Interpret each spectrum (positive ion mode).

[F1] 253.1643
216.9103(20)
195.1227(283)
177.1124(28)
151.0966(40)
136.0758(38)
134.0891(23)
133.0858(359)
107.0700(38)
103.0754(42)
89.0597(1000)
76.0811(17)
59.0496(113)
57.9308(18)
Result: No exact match. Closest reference: Tetraethyleneglycol monobutyl ether, CCCCOCCOCCOCCOCCO ([M+H]+ 251.1853), shifted by +1.9793 (+O -CH2). Likely C11H24O6, observed as [M+H]+. The formula is firmer than the structure. Elutes at 89 s.
Peaks: 59.0496 = C3H7O+ loss of C8H18O5 | 89.0597 = C4H9O2+ loss of C7H16O4 | 103.0754 = C5H11O2+ loss of C6H14O4 | 107.0700 = C4H11O3+ loss of C7H14O3 | 133.0858 = C6H13O3+ loss of C5H12O3 | 151.0966 = C6H15O4+ loss of C5H10O2 | 177.1124 = C8H17O4+ loss of C3H8O2 | 195.1227 = C8H19O5+ loss of C3H6O

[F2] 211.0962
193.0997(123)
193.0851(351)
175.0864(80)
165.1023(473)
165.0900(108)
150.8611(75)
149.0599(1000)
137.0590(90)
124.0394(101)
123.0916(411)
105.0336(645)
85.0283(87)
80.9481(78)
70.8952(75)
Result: Composition C11H15O4+; not identified further. Elutes at 88 s.
Peaks: 85.0283 = C4H5O2+ loss of C7H10O2 | 105.0336 = C7H5O+ loss of C4H10O3 | 137.0590 = C8H9O2+ loss of C3H6O2 | 149.0599 = C9H9O2+ loss of C2H6O2 | 193.0851 = C11H13O3+ loss of H2O
Chance of each structure for C11H14O4 [M+H]+: 2-(2-Hydroxyethoxy)ethyl benzoate, O=C(OCCOCCO)c1ccccc1: 0.17 | not listed: 0.83

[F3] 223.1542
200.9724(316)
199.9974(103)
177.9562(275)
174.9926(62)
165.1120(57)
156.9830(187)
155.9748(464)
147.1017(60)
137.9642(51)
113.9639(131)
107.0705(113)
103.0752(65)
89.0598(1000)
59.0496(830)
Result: Likely formula C10H22O5 ([M+H]+, ion C10H23O5+). Elutes at 99 s.
Peaks: 59.0496 = C3H7O+ loss of C7H16O4 | 89.0598 = C4H9O2+ loss of C6H14O3 | 103.0752 = C5H11O2+ loss of C5H12O3 | 107.0705 = C4H11O3+ loss of C6H12O2 | 147.1017 = C7H15O3+ loss of C3H8O2 | 165.1120 = C7H17O4+ loss of C3H6O
Chance of each structure for C10H22O5 [M+H]+: 2-[2-[2-(2-hydroxyethoxy)ethoxy]propoxy]propan-1-ol, CC(CO)OCC(C)OCCOCCO: 0.23 | CC(O)COC(C)COCCOCCO (in silico): 0.08 | not listed: 0.69

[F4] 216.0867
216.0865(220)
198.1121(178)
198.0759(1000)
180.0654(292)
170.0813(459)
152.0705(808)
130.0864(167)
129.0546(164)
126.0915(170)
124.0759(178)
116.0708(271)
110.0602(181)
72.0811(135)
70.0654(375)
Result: Likely formula C9H13NO5 ([M+H]+, ion C9H14NO5+). Elutes at 38 s.
Peaks: 70.0654 = C4H8N+ loss of C5H6O5 | 72.0811 = C4H10N+ loss of C5H4O5 | 110.0602 = C6H8NO+ loss of C3H6O4 | 116.0708 = C5H10NO2+ loss of C4H4O3 | 124.0759 = C7H10NO+ loss of C2H4O4 | 126.0915 = C7H12NO+ loss of C2H2O4 | 129.0546 = C6H9O3+ loss of C3H5NO2 | 130.0864 = C6H12NO2+ loss of C3H2O3 | 152.0705 = C8H10NO2+ loss of CH2O2 + H2O | 170.0813 = C8H12NO3+ loss of CH2O2 | 180.0654 = C9H10NO3+ loss of 2 H2O | 198.0759 = C9H12NO4+ loss of H2O | 216.0865 = C9H14NO5+ (precursor)

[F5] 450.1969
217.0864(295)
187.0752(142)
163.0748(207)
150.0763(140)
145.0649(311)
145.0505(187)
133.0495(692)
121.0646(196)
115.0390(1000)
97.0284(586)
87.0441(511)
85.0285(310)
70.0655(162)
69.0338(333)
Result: Composition C19H32NO11+; not identified further. Elutes at 102 s.
Peaks: 69.0338 = C4H5O+ | 85.0285 = C4H5O2+ | 87.0441 = C4H7O2+ | 97.0284 = C5H5O2+ | 115.0390 = C5H7O3+ | 121.0646 = C8H9O+ | 133.0495 = C5H9O4+ | 145.0505 = C6H9O4+ | 145.0649 = C10H9O+ | 150.0763 = C5H12NO4+ | 163.0748 = C10H11O2+ | 187.0752 = C12H11O2+ | 217.0864 = C13H13O3+

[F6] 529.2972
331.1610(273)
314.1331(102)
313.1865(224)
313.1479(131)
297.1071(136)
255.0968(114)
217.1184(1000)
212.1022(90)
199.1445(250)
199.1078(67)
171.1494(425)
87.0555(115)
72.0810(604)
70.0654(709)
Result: Likely formula C23H40N6O8 ([M+H]+, ion C23H41N6O8+). Elutes at 40 s.
Peaks: 70.0654 = C4H8N+ | 72.0810 = C4H10N+ | 87.0555 = C3H7N2O+ | 171.1494 = C9H19N2O+ | 199.1078 = C9H15N2O3+ | 199.1445 = C10H19N2O2+ | 212.1022 = C9H14N3O3+ | 217.1184 = C9H17N2O4+ | 255.0968 = C11H15N2O5+ | 314.1331 = C11H18N6O5+• | 331.1610 = C13H23N4O6+ loss of C10H18N2O2
Chance of each structure for C23H40N6O8 [M+H]+: CC(C)C(N)C(=O)NC(C(=O)NC(CC(N)=O)C(=O)N1CCCC1C(=O)NC(C(=O)O)C(C)O)C(C)C (in silico): 0.17 | not listed: 0.83

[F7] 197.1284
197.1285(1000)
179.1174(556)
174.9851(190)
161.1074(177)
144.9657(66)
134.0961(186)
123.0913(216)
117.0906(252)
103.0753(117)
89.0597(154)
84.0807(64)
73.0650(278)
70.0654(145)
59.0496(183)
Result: Composition C10H17N2O2+; not identified further. Elutes at 75 s.
Peaks: 59.0496 = C3H7O+ loss of C7H10N2O | 70.0654 = C4H8N+ loss of C6H9NO2 | 73.0650 = C4H9O+ loss of C6H8N2O | 84.0807 = C5H10N+ loss of C5H7NO2 | 103.0753 = C5H11O2+ loss of C5H6N2 | 117.0906 = C6H13O2+ loss of C4H4N2 | 123.0913 = C7H11N2+ loss of C3H6O2 | 134.0961 = C9H12N+ loss of CH5NO2 | 161.1074 = C10H13N2+ loss of 2 H2O | 179.1174 = C10H15N2O+ loss of H2O | 197.1285 = C10H17N2O2+ (precursor)

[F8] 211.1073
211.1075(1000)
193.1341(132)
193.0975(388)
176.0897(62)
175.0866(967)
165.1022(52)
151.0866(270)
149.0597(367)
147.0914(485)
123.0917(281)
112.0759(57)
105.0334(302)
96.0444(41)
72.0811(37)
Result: Likely formula C10H14N2O3 ([M+H]+, ion C10H15N2O3+). Elutes at 78 s.
Peaks: 96.0444 = C5H6NO+ loss of C5H9NO2 | 105.0334 = C7H5O+ loss of C3H10N2O2 | 112.0759 = C6H10NO+ loss of C4H5NO2 | 123.0917 = C7H11N2+ loss of C3H4O3 | 147.0914 = C9H11N2+ loss of CH2O2 + H2O | 149.0597 = C9H9O2+ loss of CH6N2O | 151.0866 = C8H11N2O+ loss of C2H4O2 | 165.1022 = C9H13N2O+ loss of CH2O2 | 175.0866 = C10H11N2O+ loss of 2 H2O | 193.0975 = C10H13N2O2+ loss of H2O | 211.1075 = C10H15N2O3+ (precursor)

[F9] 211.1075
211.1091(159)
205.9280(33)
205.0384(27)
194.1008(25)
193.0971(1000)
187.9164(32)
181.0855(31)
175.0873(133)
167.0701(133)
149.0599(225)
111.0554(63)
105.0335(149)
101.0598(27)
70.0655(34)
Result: Likely formula C10H14N2O3 ([M+H]+, ion C10H15N2O3+). Elutes at 46 s.
Peaks: 105.0335 = C7H5O+ loss of C3H10N2O2 | 111.0554 = C5H7N2O+ loss of C5H8O2 | 149.0599 = C9H9O2+ loss of CH6N2O | 167.0701 = C9H11O3+ loss of CH4N2 | 175.0873 = C10H11N2O+ loss of 2 H2O | 193.0971 = C10H13N2O2+ loss of H2O | 211.1091 = C10H15N2O3+ (precursor)

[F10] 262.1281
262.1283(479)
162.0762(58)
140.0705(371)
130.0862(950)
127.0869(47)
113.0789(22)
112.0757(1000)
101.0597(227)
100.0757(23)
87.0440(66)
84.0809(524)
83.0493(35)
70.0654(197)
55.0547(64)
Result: Likely formula C11H19NO6 ([M+H]+, ion C11H20NO6+). Elutes at 29 s.
Peaks: 55.0547 = C4H7+ | 70.0654 = C4H8N+ loss of C7H12O6 | 84.0809 = C5H10N+ loss of C6H10O6 | 87.0440 = C4H7O2+ loss of C7H13NO4 | 101.0597 = C5H9O2+ loss of C6H11NO4 | 112.0757 = C6H10NO+ loss of C5H10O5 | 130.0862 = C6H12NO2+ loss of C5H8O4 | 140.0705 = C7H10NO2+ loss of C4H10O4 | 162.0762 = C6H12NO4+ loss of C5H8O2 | 262.1283 = C11H20NO6+ (precursor)

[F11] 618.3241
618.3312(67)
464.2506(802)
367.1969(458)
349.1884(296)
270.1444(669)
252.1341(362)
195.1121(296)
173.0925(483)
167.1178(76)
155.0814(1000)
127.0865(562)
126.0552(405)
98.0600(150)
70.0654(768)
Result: Likely formula C29H43N7O8 ([M+H]+, ion C29H44N7O8+). Elutes at 45 s.
Peaks: 70.0654 = C4H8N+ | 98.0600 = C5H8NO+ | 126.0552 = C6H8NO2+ | 127.0865 = C6H11N2O+ | 155.0814 = C7H11N2O2+ | 167.1178 = C9H15N2O+ | 173.0925 = C7H13N2O3+ | 195.1121 = C10H15N2O2+ | 252.1341 = C12H18N3O3+ | 270.1444 = C12H20N3O4+ | 367.1969 = C17H27N4O5+ | 464.2506 = C22H34N5O6+ loss of C7H10N2O2 | 618.3312 = C29H44N7O8+ (precursor)
Chance of each structure for C29H43N7O8 [M+H]+: NCC(=O)N1CCCC1C(=O)N1CCCC1C(=O)N1CCCC1C(=O)N1CCCC1C(=O)N1CCCC1C(=O)NCC(=O)O (in silico): 0.20 | not listed: 0.80

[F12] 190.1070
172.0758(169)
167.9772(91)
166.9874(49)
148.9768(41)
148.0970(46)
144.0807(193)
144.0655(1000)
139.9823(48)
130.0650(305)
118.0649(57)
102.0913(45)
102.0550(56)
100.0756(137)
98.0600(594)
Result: Composition C8H16NO4+; not identified further. Elutes at 45 s.
Peaks: 98.0600 = C5H8NO+ loss of C3H8O3 | 100.0756 = C5H10NO+ loss of C3H6O3 | 102.0550 = C4H8NO2+ loss of C4H8O2 | 102.0913 = C5H12NO+ loss of C3H4O3 | 118.0649 = C8H8N+ loss of H8O4 | 144.0655 = C6H10NO3+ loss of C2H6O | 148.0970 = C6H14NO3+ loss of C2H2O

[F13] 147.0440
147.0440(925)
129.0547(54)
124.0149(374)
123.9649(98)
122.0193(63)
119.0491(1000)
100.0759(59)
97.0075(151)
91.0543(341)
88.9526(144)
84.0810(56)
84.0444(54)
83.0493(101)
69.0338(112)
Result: Composition C9H7O2+; not identified further. Elutes at 77 s.
Peaks: 91.0543 = C7H7+ loss of C2O2 | 119.0491 = C8H7O+ loss of CO | 147.0440 = C9H7O2+ (precursor)

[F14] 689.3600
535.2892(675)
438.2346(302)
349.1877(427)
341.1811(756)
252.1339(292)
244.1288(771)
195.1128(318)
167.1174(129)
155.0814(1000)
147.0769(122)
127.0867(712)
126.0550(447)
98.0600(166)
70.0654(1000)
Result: Likely formula C32H48N8O9 ([M+H]+, ion C32H49N8O9+). Elutes at 43 s.
Peaks: 70.0654 = C4H8N+ | 98.0600 = C5H8NO+ | 126.0550 = C6H8NO2+ | 127.0867 = C6H11N2O+ | 147.0769 = C5H11N2O3+ | 155.0814 = C7H11N2O2+ | 167.1174 = C9H15N2O+ | 195.1128 = C10H15N2O2+ | 244.1288 = C10H18N3O4+ | 252.1339 = C12H18N3O3+ | 438.2346 = C20H32N5O6+
Chance of each structure for C32H48N8O9 [M+H]+: NCC(=O)N1CCCC1C(=O)N1CCCC1C(=O)N1CCCC1C(=O)N1CCCC1C(=O)N1CCCC1C(=O)NC(CCC(N)=O)C(=O)O (in silico): 0.22 | not listed: 0.78

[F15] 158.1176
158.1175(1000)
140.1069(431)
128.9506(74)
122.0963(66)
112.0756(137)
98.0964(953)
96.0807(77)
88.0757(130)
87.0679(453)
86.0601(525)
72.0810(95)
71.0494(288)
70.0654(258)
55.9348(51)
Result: Likely formula C8H15NO2 ([M+H]+, ion C8H16NO2+). Elutes at 39 s.
Peaks: 70.0654 = C4H8N+ loss of C4H8O2 | 71.0494 = C4H7O+ loss of C4H9NO | 72.0810 = C4H10N+ loss of C4H6O2 | 86.0601 = C4H8NO+ loss of C4H8O | 88.0757 = C4H10NO+ loss of C4H6O | 96.0807 = C6H10N+ loss of C2H6O2 | 98.0964 = C6H12N+ loss of C2H4O2 | 112.0756 = C6H10NO+ loss of C2H6O | 122.0963 = C8H12N+ loss of 2 H2O | 140.1069 = C8H14NO+ loss of H2O | 158.1175 = C8H16NO2+ (precursor)

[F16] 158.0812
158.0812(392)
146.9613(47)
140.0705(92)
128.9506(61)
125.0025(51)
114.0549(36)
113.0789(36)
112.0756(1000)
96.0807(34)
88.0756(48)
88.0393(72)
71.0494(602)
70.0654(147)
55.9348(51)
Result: Likely formula C7H11NO3 ([M+H]+, ion C7H12NO3+). Elutes at 33 s.
Peaks: 70.0654 = C4H8N+ loss of C3H4O3 | 71.0494 = C4H7O+ loss of C3H5NO2 | 88.0393 = C3H6NO2+ loss of C4H6O | 88.0756 = C4H10NO+ loss of C3H2O2 | 112.0756 = C6H10NO+ loss of CH2O2 | 140.0705 = C7H10NO2+ loss of H2O | 158.0812 = C7H12NO3+ (precursor)

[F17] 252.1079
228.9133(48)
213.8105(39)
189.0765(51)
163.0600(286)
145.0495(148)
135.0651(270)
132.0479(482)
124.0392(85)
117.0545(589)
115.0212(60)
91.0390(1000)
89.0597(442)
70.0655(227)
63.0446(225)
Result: Composition C9H18NO7+; not identified further. Elutes at 127 s.
Peaks: 63.0446 = C2H7O2+ loss of C7H11NO5 | 89.0597 = C4H9O2+ loss of C5H9NO5 | 91.0390 = C3H7O3+ loss of C6H11NO4 | 117.0545 = C5H9O3+ loss of C4H9NO4 | 135.0651 = C5H11O4+ loss of C4H7NO3 | 145.0495 = C6H9O4+ loss of C3H9NO3 | 163.0600 = C6H11O5+ loss of C3H7NO2 | 189.0765 = C8H13O5+ loss of CH5NO2

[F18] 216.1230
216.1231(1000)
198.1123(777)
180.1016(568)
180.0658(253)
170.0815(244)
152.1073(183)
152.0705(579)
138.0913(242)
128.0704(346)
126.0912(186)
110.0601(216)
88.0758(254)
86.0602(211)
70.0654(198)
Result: Likely formula C10H17NO4 ([M+H]+, ion C10H18NO4+). Elutes at 52 s.
Peaks: 70.0654 = C4H8N+ loss of C6H10O4 | 86.0602 = C4H8NO+ loss of C6H10O3 | 88.0758 = C4H10NO+ loss of C6H8O3 | 110.0601 = C6H8NO+ loss of C4H10O3 | 126.0912 = C7H12NO+ loss of C3H6O3 | 128.0704 = C6H10NO2+ loss of C4H8O2 | 138.0913 = C8H12NO+ loss of C2H6O3 | 152.0705 = C8H10NO2+ loss of C2H8O2 | 152.1073 = C9H14NO+ loss of CH2O2 + H2O | 170.0815 = C8H12NO3+ loss of C2H6O | 180.1016 = C10H14NO2+ loss of 2 H2O | 198.1123 = C10H16NO3+ loss of H2O | 216.1231 = C10H18NO4+ (precursor)

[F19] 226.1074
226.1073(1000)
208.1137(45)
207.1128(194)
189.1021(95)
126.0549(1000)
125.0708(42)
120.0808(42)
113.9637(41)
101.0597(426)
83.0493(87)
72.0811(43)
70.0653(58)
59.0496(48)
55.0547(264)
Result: Composition C11H16NO4+; not identified further. Elutes at 34 s.
Peaks: 55.0547 = C4H7+ loss of C7H9NO4 | 59.0496 = C3H7O+ loss of C8H9NO3 | 70.0653 = C4H8N+ loss of C7H8O4 | 72.0811 = C4H10N+ loss of C7H6O4 | 83.0493 = C5H7O+ loss of C6H9NO3 | 101.0597 = C5H9O2+ loss of C6H7NO2 | 120.0808 = C8H10N+ loss of C3H6O4 | 126.0549 = C6H8NO2+ loss of C5H8O2 | 226.1073 = C11H16NO4+ (precursor)

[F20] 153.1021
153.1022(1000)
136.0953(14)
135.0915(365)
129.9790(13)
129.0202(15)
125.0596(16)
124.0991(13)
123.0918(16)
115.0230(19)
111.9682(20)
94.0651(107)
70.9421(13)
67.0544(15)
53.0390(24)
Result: Likely formula C8H12N2O ([M+H]+, ion C8H13N2O+). Elutes at 56 s.
Peaks: 53.0390 = C4H5+ loss of C4H8N2O | 94.0651 = C6H8N+ loss of C2H5NO | 123.0918 = C7H11N2+ loss of CH2O | 135.0915 = C8H11N2+ loss of H2O | 153.1022 = C8H13N2O+ (precursor)
Chance of each structure for C8H12N2O [M+H]+: (3,5,6-trimethylpyrazin-2-yl)methanol, Cc1nc(C)c(CO)nc1C: 0.41 | (2,4,6-trimethylpyrimidin-5-yl)methanol, Cc1nc(C)c(CO)c(C)n1: 0.09 | not listed: 0.50

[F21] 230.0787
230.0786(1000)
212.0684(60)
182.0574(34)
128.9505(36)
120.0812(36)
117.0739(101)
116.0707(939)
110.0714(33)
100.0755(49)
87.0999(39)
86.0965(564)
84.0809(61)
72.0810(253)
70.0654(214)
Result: Composition C11H13NNaO3+; not identified further. Another ion of the same compound would help confirm this. Elutes at 60 s.
Peaks: 70.0654 = C4H8N+ loss of C7H5NaO3 | 72.0810 = C4H10N+ loss of C7H3NaO3 | 84.0809 = C5H10N+ loss of C6H3NaO3 | 100.0755 = C5H10NO+ loss of C6H3NaO2 | 116.0707 = C5H10NO2+ loss of C6H3NaO | 212.0684 = C11H11NNaO2+ loss of H2O | 230.0786 = C11H13NNaO3+ (precursor)

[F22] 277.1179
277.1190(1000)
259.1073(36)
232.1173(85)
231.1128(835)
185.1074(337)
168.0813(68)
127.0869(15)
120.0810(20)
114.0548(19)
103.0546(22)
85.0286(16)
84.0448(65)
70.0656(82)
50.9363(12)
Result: Likely formula C14H16N2O4 ([M+H]+, ion C14H17N2O4+). Elutes at 43 s.
Peaks: 70.0656 = C4H8N+ | 84.0448 = C4H6NO+ loss of C10H11NO3 | 168.0813 = C12H10N+ loss of C2H7NO4 | 185.1074 = C12H13N2+ loss of C2H4O4 | 231.1128 = C13H15N2O2+ loss of CH2O2 | 259.1073 = C14H15N2O3+ loss of H2O | 277.1190 = C14H17N2O4+ (precursor)
Chance of each structure for C14H16N2O4 [M+H]+: N#CCCC(NC(Cc1ccccc1)C(=O)O)C(=O)O (in silico): 0.16 | not listed: 0.84

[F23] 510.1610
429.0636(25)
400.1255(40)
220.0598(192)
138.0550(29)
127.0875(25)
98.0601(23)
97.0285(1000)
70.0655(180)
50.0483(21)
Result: Likely formula C23H27NO12 ([M+H]+, ion C23H28NO12+). Elutes at 117 s.
Peaks: 70.0655 = C4H8N+ | 97.0285 = C5H5O2+ | 220.0598 = C11H10NO4+ | 400.1255 = C17H22NO10+ loss of C6H6O2
Chance of each structure for C23H27NO12 [M+H]+: O=C(OCC1(O)COC(OC2C(Oc3ccc(O)cc3)OC(CO)C(O)C2O)C1O)c1cccnc1 (in silico): 0.22 | not listed: 0.78

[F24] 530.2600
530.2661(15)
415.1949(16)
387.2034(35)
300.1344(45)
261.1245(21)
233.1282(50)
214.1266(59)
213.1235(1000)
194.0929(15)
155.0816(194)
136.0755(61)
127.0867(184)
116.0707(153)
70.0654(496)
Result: Likely formula C26H35N5O7 ([M+H]+, ion C26H36N5O7+). Elutes at 129 s.
Peaks: 70.0654 = C4H8N+ | 116.0707 = C5H10NO2+ | 127.0867 = C6H11N2O+ | 136.0755 = C8H10NO+ | 155.0816 = C7H11N2O2+ | 213.1235 = C10H17N2O3+ | 233.1282 = C13H17N2O2+ | 300.1344 = C16H18N3O3+ | 530.2661 = C26H36N5O7+ (precursor)
Chance of each structure for C26H35N5O7 [M+H]+: NC(Cc1ccc(O)cc1)C(=O)N1CCCC1C(=O)NCC(=O)N1CCCC1C(=O)N1CCCC1C(=O)O (in silico): 0.15 | O=C(NC(Cc1ccc(O)cc1)C(=O)NCC(=O)N1CCCC1C(=O)N1CCCC1C(=O)O)C1CCCN1 (in silico): 0.04 | not listed: 0.81

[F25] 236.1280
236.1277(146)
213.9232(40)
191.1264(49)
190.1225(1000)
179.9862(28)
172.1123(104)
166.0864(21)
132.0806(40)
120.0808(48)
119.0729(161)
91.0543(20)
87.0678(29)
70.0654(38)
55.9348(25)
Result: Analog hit: a known compound | O=C(O)C(Cc1ccccc1)NCC(O)C(O)CO | [M+H]+ | delta -34.0055 | -H2O2. That gives C13H17NO3 ([M+H]+). The formula is firmer than the structure. Elutes at 51 s.
Peaks: 70.0654 = C4H8N+ loss of C9H10O3 | 120.0808 = C8H10N+ loss of C5H8O3 | 132.0806 = C9H10N+ loss of C4H8O3 | 166.0864 = C9H12NO2+ loss of C4H6O | 172.1123 = C12H14N+ loss of CH2O2 + H2O | 190.1225 = C12H16NO+ loss of CH2O2 | 236.1277 = C13H18NO3+ (precursor)

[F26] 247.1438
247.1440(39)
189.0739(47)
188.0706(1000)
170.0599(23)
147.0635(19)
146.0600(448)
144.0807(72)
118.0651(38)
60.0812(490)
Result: C14H18N2O2, seen as [M+H]+. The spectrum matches Hypaphorine, c1cccc2c(CC(C(=O)[O-])[N+](C)(C)C)c[nH]c12 (MSI level 2). Elutes at 74 s.
Peaks: 60.0812 = C3H10N+ protonated trimethylamine | 118.0651 = C8H8N+ from *c1c[nH]c2ccccc12 | 144.0807 = C10H10N+ loss of C4H9NO2 | 146.0600 = C9H8NO+ loss of C5H11NO | 170.0599 = C11H8NO+ loss of C3H11NO | 188.0706 = C11H10NO2+ loss of C3H9N | 247.1440 = C14H19N2O2+ (precursor)

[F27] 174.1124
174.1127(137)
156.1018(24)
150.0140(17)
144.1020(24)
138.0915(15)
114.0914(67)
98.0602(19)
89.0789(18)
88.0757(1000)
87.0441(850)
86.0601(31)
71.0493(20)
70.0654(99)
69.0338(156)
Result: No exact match. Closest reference: 3-hydroxybutyroyl alanine, CC(O)CC(=O)NC(C)C(=O)O ([M+H]+ 176.0917), shifted by -1.9793 (+CH2 -O). So [M+H]+ of C8H15NO3. The formula is firmer than the structure. Elutes at 32 s.
Peaks: 69.0338 = C4H5O+ loss of C4H11NO2 | 86.0601 = C4H8NO+ loss of C4H8O2 | 87.0441 = C4H7O2+ loss of C4H9NO | 88.0757 = C4H10NO+ loss of C4H6O2 | 98.0602 = C5H8NO+ loss of C3H8O2 | 114.0914 = C6H12NO+ loss of C2H4O2 | 156.1018 = C8H14NO2+ loss of H2O | 174.1127 = C8H16NO3+ (precursor)

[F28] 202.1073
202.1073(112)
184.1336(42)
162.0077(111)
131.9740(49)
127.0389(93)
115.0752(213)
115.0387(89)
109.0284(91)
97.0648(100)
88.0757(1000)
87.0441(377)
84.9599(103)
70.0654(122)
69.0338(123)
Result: Composition C9H16NO4+; not identified further. Elutes at 44 s.
Peaks: 69.0338 = C4H5O+ loss of C5H11NO3 | 70.0654 = C4H8N+ loss of C5H8O4 | 87.0441 = C4H7O2+ loss of C5H9NO2 | 88.0757 = C4H10NO+ loss of C5H6O3 | 97.0648 = C6H9O+ loss of C3H7NO3 | 109.0284 = C6H5O2+ loss of C3H11NO2 | 115.0387 = C5H7O3+ loss of C4H9NO | 115.0752 = C6H11O2+ loss of C3H5NO2 | 127.0389 = C6H7O3+ loss of C3H9NO | 202.1073 = C9H16NO4+ (precursor)

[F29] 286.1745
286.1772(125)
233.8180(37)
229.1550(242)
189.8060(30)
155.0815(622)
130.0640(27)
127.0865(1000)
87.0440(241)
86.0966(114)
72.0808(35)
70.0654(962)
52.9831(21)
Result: Likely formula C13H23N3O4 ([M+H]+, ion C13H24N3O4+). Class: Polypeptides. Elutes at 65 s.
Peaks: 70.0654 = C4H8N+ | 86.0966 = C5H12N+ | 87.0440 = C4H7O2+ loss of C9H17N3O2 | 127.0865 = C6H11N2O+ loss of C7H13NO3 | 155.0815 = C7H11N2O2+ loss of C6H13NO2 | 229.1550 = C11H21N2O3+ loss of C2H3NO | 286.1772 = C13H24N3O4+ (precursor)

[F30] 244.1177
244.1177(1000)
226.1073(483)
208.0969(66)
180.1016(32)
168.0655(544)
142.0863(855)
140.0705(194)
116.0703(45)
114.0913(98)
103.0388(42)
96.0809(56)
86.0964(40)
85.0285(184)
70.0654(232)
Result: Composition C11H18NO5+; not identified further. Elutes at 35 s.
Peaks: 70.0654 = C4H8N+ loss of C7H10O5 | 85.0285 = C4H5O2+ loss of C7H13NO3 | 86.0964 = C5H12N+ loss of C6H6O5 | 96.0809 = C6H10N+ loss of C5H8O5 | 103.0388 = C4H7O3+ loss of C7H11NO2 | 114.0913 = C6H12NO+ loss of C5H6O4 | 116.0703 = C5H10NO2+ loss of C6H8O3 | 140.0705 = C7H10NO2+ loss of C4H8O3 | 142.0863 = C7H12NO2+ loss of C4H6O3 | 168.0655 = C8H10NO3+ loss of C3H8O2 | 208.0969 = C11H14NO3+ loss of 2 H2O | 226.1073 = C11H16NO4+ loss of H2O | 244.1177 = C11H18NO5+ (precursor)

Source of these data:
Organism: Homo sapiens
Mass spectrometer: Q Exactive
Extract: 80% methanol
Material: saliva
Time: 12:00 h
Project: SEED - Saliva Dataset
Accession: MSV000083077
